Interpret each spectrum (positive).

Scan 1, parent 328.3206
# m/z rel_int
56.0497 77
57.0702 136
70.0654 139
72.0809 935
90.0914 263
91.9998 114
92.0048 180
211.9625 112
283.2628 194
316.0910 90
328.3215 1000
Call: Ion C20H42NO2+, likely [M+H]+ of C20H41NO2; structure open. Likely class: Fatty Acyls. tR 5.9 min. Energy setting: 53.
Possible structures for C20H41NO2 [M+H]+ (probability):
- 2-(dimethylamino)ethyl hexadecanoate, CCCCCCCCCCCCCCCC(=O)OCCN(C)C: 16%
- 1-(dimethylamino)ethyl hexadecanoate, CCCCCCCCCCCCCCCC(=O)OC(C)N(C)C: 9%
- something else: 75%
Annotated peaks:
- 56.0497: C3H6N+
- 57.0702: C4H9+
- 70.0654: C4H8N+
- 72.0809: C4H10N+
- 90.0914: C4H12NO+
- 283.2628: C18H35O2+ (loss of C2H7N)
- 328.3215: C20H42NO2+ precursor

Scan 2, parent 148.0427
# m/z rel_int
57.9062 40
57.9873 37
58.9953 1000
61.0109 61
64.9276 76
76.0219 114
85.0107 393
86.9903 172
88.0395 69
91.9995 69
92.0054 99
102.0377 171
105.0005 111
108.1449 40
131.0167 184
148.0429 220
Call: The ion is C5H10NO2S+. Possibly formed in the source. tR 6.2 min. Energy setting: 53.
Annotated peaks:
- 58.9953: C2H3S+ (loss of C3H7NO2)
- 61.0109: C2H5S+ (loss of C3H5NO2)
- 76.0219: C2H6NS+ (loss of C3H4O2)
- 85.0107: C4H5S+ (loss of CH5NO2)
- 86.9903: C3H3OS+ (loss of C2H7NO)
- 88.0395: C3H6NO2+ (loss of C2H4S)
- 102.0377: C4H8NS+ (loss of CH2O2)
- 105.0005: C3H5O2S+ (loss of C2H5N)
- 131.0167: C5H7O2S+ (loss of NH3)
- 148.0429: C5H10NO2S+ precursor

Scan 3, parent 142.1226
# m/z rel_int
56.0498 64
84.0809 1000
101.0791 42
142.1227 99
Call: Ion C8H16NO+, likely [M+H]+ of C8H15NO; structure open. tR 6.0 min. Energy setting: 53.
Possible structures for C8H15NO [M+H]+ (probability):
- Pelletierine, CC(=O)CC1CCCCN1: 42%
- Hygrine, CC(=O)CC1CCCN1C: 7%
- 3-prop-2-enoxypiperidine, C=CCOC1CCCNC1: 5%
- something else: 46%
Annotated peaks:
- 56.0498: C3H6N+ (loss of C5H10O)
- 84.0809: C5H10N+ (loss of C3H6O)
- 142.1227: C8H16NO+ precursor

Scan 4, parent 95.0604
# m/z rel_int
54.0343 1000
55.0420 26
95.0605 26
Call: The ion is C5H7N2+. tR 6.1 min. Energy setting: 53.
Annotated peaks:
- 54.0343: C3H4N+ (loss of C2H3N)
- 95.0605: C5H7N2+ precursor

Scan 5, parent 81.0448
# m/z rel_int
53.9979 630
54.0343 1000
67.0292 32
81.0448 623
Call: Ion C4H5N2+, likely [M+H]+ of C4H4N2; structure open. tR 5.7 min. Energy setting: 53.
Possible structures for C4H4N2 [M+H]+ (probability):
- Pyrimidine, c1cncnc1: 30%
- Pyrazine, c1cnccn1: 17%
- Succinonitrile, N#CCCC#N: 9%
- Pyridazine, c1ccnnc1: 8%
- cyclobut-3-ene-1,2-diimine, N=c1ccc1=N: 6%
- something else: 30%
Annotated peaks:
- 54.0343: C3H4N+ (loss of HCN)
- 81.0448: C4H5N2+ precursor

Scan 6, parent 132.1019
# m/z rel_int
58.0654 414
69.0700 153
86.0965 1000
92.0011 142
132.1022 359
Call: Ion C6H14NO2+, likely [M+H]+ of C6H13NO2; structure open. tR 5.8 min. Energy setting: 53.
Possible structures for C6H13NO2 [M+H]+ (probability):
- Isoleucine, CCC(C)C(N)C(=O)O: 21%
- something else: 79%
Annotated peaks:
- 58.0654: C3H8N+ (loss of C3H6O2)
- 69.0700: C5H9+ (loss of CH5NO2)
- 86.0965: C5H12N+ (loss of CH2O2)
- 132.1022: C6H14NO2+ precursor

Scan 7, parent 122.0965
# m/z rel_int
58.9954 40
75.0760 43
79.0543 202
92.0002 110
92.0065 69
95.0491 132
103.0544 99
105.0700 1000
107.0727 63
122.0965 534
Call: The ion is C8H12N+. tR 6.3 min. Energy setting: 53.
Annotated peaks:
- 79.0543: C6H7+ (loss of C2H5N)
- 105.0700: C8H9+ (loss of NH3)
- 122.0965: C8H12N+ precursor

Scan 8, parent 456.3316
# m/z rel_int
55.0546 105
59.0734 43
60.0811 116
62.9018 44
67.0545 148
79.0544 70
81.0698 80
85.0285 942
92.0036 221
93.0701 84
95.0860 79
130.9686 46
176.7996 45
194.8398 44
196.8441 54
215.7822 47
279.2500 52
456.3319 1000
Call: Level 3: CAR 18:2;O2 | C25H45NO6 | [M+H]+. The places of the oxygens and of any double bond are not determined. tR 6.0 min. Energy setting: 53.
Annotated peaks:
- 55.0546: C4H7+
- 60.0811: C3H10N+
- 67.0545: C5H7+
- 79.0544: C6H7+
- 81.0698: C6H9+
- 85.0285: C4H5O2+
- 93.0701: C7H9+
- 95.0860: C7H11+
- 456.3319: C25H46NO6+ precursor

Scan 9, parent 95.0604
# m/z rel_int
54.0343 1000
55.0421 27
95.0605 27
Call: The ion is C5H7N2+. tR 5.3 min. Energy setting: 53.
Annotated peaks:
- 54.0343: C3H4N+ (loss of C2H3N)
- 95.0605: C5H7N2+ precursor

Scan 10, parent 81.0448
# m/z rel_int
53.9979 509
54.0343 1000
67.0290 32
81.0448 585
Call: Ion C4H5N2+, likely [M+H]+ of C4H4N2; structure open. tR 6.1 min. Energy setting: 53.
Possible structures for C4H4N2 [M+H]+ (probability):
- Pyrimidine, c1cncnc1: 30%
- Pyrazine, c1cnccn1: 17%
- Succinonitrile, N#CCCC#N: 9%
- Pyridazine, c1ccnnc1: 8%
- cyclobut-3-ene-1,2-diimine, N=c1ccc1=N: 6%
- something else: 30%
Annotated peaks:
- 54.0343: C3H4N+ (loss of HCN)
- 81.0448: C4H5N2+ precursor

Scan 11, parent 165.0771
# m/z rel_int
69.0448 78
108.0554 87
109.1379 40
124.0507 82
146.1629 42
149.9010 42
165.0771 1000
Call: The ion is C7H9N4O+. tR 6.0 min. Energy setting: 53.
Annotated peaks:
- 69.0448: C3H5N2+ (loss of C4H4N2O)
- 108.0554: C5H6N3+ (loss of C2H3NO)
- 124.0507: C5H6N3O+ (loss of C2H3N)
- 165.0771: C7H9N4O+ precursor

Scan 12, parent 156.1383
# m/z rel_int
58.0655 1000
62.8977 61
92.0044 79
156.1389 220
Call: The ion is C9H18NO+. tR 5.9 min. Energy setting: 53.
Annotated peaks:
- 58.0655: C3H8N+ (loss of C6H10O)
- 156.1389: C9H18NO+ precursor

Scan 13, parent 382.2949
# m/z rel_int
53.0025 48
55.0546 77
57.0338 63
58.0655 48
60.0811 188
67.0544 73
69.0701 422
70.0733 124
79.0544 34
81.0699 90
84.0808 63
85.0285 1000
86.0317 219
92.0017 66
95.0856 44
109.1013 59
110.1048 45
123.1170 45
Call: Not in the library, but it fragments like CAR 18:2 offset by -42.0470 = -C3H6. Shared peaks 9, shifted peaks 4. So [M+H]+ of C22H39NO4. The formula is firmer than the structure. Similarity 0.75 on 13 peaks. tR 5.2 min. Energy setting: 53.
Annotated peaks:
- 55.0546: C4H7+
- 57.0338: C3H5O+
- 60.0811: C3H10N+
- 67.0544: C5H7+
- 69.0701: C5H9+
- 79.0544: C6H7+
- 81.0699: C6H9+
- 85.0285: C4H5O2+
- 95.0856: C7H11+
- 109.1013: C8H13+
- 123.1170: C9H15+

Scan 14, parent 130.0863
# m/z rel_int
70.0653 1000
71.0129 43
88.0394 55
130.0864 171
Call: The ion is C6H12NO2+. Possibly formed in the source. tR 6.2 min. Energy setting: 53.
Annotated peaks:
- 70.0653: C4H8N+ (loss of C2H4O2)
- 71.0129: C3H3O2+ (loss of C3H9N)
- 88.0394: C3H6NO2+ (loss of C3H6)
- 130.0864: C6H12NO2+ precursor

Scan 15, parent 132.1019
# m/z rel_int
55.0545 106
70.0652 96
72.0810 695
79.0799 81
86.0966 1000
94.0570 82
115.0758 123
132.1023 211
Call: The ion is C6H14NO2+. tR 6.2 min. Energy setting: 53.
Annotated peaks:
- 55.0545: C4H7+ (loss of C2H7NO2)
- 70.0652: C4H8N+ (loss of C2H6O2)
- 72.0810: C4H10N+ (loss of C2H4O2)
- 86.0966: C5H12N+ (loss of CH2O2)
- 115.0758: C6H11O2+ (loss of NH3)
- 132.1023: C6H14NO2+ precursor

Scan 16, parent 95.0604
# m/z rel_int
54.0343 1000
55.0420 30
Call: The ion is C5H7N2+. tR 5.7 min. Energy setting: 53.
Annotated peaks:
- 54.0343: C3H4N+ (loss of C2H3N)

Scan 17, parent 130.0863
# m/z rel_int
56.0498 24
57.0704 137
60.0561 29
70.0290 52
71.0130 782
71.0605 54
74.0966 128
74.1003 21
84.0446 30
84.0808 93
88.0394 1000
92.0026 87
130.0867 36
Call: Ion C6H12NO2+, likely [M+H]+ of C6H11NO2; structure open. tR 5.5 min. Energy setting: 53.
Possible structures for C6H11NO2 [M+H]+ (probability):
- CC(C)NC(=O)C=CO (in silico): 9%
- 3-propoxyprop-2-enamide, CCCOC=CC(N)=O: 3%
- 3-hydroxy-N-propylprop-2-enamide, CCCNC(=O)C=CO: 3%
- something else: 85%
Annotated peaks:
- 57.0704: C4H9+ (loss of C2H3NO2)
- 70.0290: C3H4NO+ (loss of C3H8O)
- 71.0130: C3H3O2+ (loss of C3H9N)
- 74.0966: C4H12N+ (loss of C2O2)
- 84.0808: C5H10N+ (loss of CH2O2)
- 88.0394: C3H6NO2+ (loss of C3H6)
- 130.0867: C6H12NO2+ precursor

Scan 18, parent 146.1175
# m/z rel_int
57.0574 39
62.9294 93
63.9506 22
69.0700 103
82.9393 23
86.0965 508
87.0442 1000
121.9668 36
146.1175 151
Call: The ion is C7H16NO2+. Likely class: Carboxylic acids and derivatives. tR 5.9 min. Energy setting: 53.
Annotated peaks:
- 69.0700: C5H9+ (loss of C2H7NO2)
- 86.0965: C5H12N+ (loss of C2H4O2)
- 87.0442: C4H7O2+ (loss of C3H9N)
- 146.1175: C7H16NO2+ precursor

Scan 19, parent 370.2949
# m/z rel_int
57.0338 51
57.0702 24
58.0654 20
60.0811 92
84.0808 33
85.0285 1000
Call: The ion is C21H40NO4+. Likely class: Fatty Acyls. tR 5.2 min. Energy setting: 53.
Annotated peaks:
- 57.0338: C3H5O+
- 60.0811: C3H10N+
- 85.0285: C4H5O2+

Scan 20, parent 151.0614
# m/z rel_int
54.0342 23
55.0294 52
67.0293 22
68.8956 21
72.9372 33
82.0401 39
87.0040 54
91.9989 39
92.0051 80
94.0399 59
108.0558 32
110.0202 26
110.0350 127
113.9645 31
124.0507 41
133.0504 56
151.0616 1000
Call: The ion is C6H7N4O+. tR 6.0 min. Energy setting: 53.
Annotated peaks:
- 54.0342: C3H4N+ (loss of C3H3N3O)
- 55.0294: C2H3N2+ (loss of C4H4N2O)
- 67.0293: C3H3N2+ (loss of C3H4N2O)
- 82.0401: C3H4N3+ (loss of C3H3NO)
- 94.0399: C4H4N3+ (loss of C2H3NO)
- 108.0558: C5H6N3+ (loss of HNCO)
- 110.0350: C4H4N3O+ (loss of C2H3N)
- 124.0507: C5H6N3O+ (loss of HCN)
- 133.0504: C6H5N4+ (loss of H2O)
- 151.0616: C6H7N4O+ precursor

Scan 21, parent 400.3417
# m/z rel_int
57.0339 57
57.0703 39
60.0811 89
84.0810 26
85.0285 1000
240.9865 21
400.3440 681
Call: The ion is C23H46NO4+. Likely class: Fatty Acyls. tR 5.5 min. Energy setting: 53.
Annotated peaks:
- 57.0339: C3H5O+
- 60.0811: C3H10N+
- 85.0285: C4H5O2+
- 400.3440: C23H46NO4+ precursor

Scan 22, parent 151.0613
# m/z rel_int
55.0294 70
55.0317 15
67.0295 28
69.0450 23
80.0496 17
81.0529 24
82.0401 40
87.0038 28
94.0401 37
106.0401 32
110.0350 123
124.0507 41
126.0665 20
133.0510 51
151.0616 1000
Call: The ion is C6H7N4O+. Likely class: Imidazopyrimidines. tR 5.6 min. Energy setting: 53.
Annotated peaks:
- 55.0294: C2H3N2+ (loss of C4H4N2O)
- 67.0295: C3H3N2+ (loss of C3H4N2O)
- 69.0450: C3H5N2+ (loss of C3H2N2O)
- 80.0496: C5H6N+ (loss of CHN3O)
- 82.0401: C3H4N3+ (loss of C3H3NO)
- 94.0401: C4H4N3+ (loss of C2H3NO)
- 106.0401: C5H4N3+ (loss of CH3NO)
- 110.0350: C4H4N3O+ (loss of C2H3N)
- 124.0507: C5H6N3O+ (loss of HCN)
- 133.0510: C6H5N4+ (loss of H2O)
- 151.0616: C6H7N4O+ precursor

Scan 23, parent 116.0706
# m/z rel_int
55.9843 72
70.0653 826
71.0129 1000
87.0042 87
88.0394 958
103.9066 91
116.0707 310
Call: Ion C5H10NO2+, likely [M+H]+ of C5H9NO2; structure open. tR 5.5 min. Energy setting: 53.
Annotated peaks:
- 70.0653: C4H8N+ (loss of CH2O2)
- 71.0129: C3H3O2+ (loss of C2H7N)
- 88.0394: C3H6NO2+ (loss of C2H4)
- 116.0707: C5H10NO2+ precursor

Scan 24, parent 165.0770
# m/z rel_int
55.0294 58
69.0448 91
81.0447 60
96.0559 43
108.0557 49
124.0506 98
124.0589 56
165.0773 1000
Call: The ion is C7H9N4O+. tR 5.6 min. Energy setting: 53.
Annotated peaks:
- 55.0294: C2H3N2+
- 69.0448: C3H5N2+ (loss of C4H4N2O)
- 81.0447: C4H5N2+ (loss of C3H4N2O)
- 96.0559: C4H6N3+ (loss of C3H3NO)
- 108.0557: C5H6N3+ (loss of C2H3NO)
- 124.0506: C5H6N3O+ (loss of C2H3N)
- 165.0773: C7H9N4O+ precursor

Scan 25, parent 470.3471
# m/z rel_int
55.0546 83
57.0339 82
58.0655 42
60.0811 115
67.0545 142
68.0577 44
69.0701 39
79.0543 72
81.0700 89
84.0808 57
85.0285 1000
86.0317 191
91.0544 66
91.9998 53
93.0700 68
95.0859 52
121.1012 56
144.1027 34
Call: [M+H]+ of CAR 19:2;O2, C26H47NO6 (rule-based lipid annotation). The places of the oxygens and of any double bond are not determined. tR 5.3 min. Energy setting: 53.
Annotated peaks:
- 55.0546: C4H7+
- 57.0339: C3H5O+
- 58.0655: C3H8N+
- 60.0811: C3H10N+
- 67.0545: C5H7+
- 79.0543: C6H7+
- 81.0700: C6H9+
- 84.0808: C5H10N+
- 85.0285: C4H5O2+
- 91.0544: C7H7+
- 93.0700: C7H9+
- 95.0859: C7H11+
- 121.1012: C9H13+

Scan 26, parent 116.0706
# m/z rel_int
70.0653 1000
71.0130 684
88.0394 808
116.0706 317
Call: The ion is C5H10NO2+. Possibly formed in the source. tR 6.2 min. Energy setting: 53.
Annotated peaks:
- 70.0653: C4H8N+ (loss of CH2O2)
- 71.0130: C3H3O2+ (loss of C2H7N)
- 88.0394: C3H6NO2+ (loss of C2H4)
- 116.0706: C5H10NO2+ precursor

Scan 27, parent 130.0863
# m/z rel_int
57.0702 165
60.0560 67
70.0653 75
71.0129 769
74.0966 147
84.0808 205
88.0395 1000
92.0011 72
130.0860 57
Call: Ion C6H12NO2+, likely [M+H]+ of C6H11NO2; structure open. tR 5.8 min. Energy setting: 53.
Possible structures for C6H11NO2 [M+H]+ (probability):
- CC(C)NC(=O)C=CO (in silico): 9%
- 3-propoxyprop-2-enamide, CCCOC=CC(N)=O: 3%
- 3-hydroxy-N-propylprop-2-enamide, CCCNC(=O)C=CO: 3%
- something else: 85%
Annotated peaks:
- 57.0702: C4H9+ (loss of C2H3NO2)
- 70.0653: C4H8N+ (loss of C2H4O2)
- 71.0129: C3H3O2+ (loss of C3H9N)
- 74.0966: C4H12N+ (loss of C2O2)
- 84.0808: C5H10N+ (loss of CH2O2)
- 88.0395: C3H6NO2+ (loss of C3H6)
- 130.0860: C6H12NO2+ precursor

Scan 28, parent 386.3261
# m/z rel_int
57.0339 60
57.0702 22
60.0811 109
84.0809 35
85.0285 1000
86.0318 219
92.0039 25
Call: The ion is C22H44NO4+. Likely class: Fatty Acyls. tR 5.3 min. Energy setting: 53.
Annotated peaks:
- 57.0339: C3H5O+
- 60.0811: C3H10N+
- 85.0285: C4H5O2+

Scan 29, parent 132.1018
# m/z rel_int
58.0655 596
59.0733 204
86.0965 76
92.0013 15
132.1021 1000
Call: The ion is C6H14NO2+. tR 5.4 min. Energy setting: 53.
Possible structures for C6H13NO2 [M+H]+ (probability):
- Alanine betaine, CC(C(=O)[O-])[N+](C)(C)C: 27%
- something else: 73%
Annotated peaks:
- 58.0655: C3H8N+ (loss of C3H6O2)
- 86.0965: C5H12N+ (loss of CH2O2)
- 132.1021: C6H14NO2+ precursor

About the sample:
Source: Mus musculus
Acquired on: Thermo Q Exactive Orbitrap
Run details: treatment: vehicle (saline); time: 4 h after injection; material: duodenum intestinal content; chromatography: HILIC; Merck SeQuant ZIC-HILIC (150 x 2.1 mm, 5 µm); sample source: Intestinal content; treatment group: Vehicle
Study: Rapid modulation of gut microbiota composition by hypothalamic circuits in mice
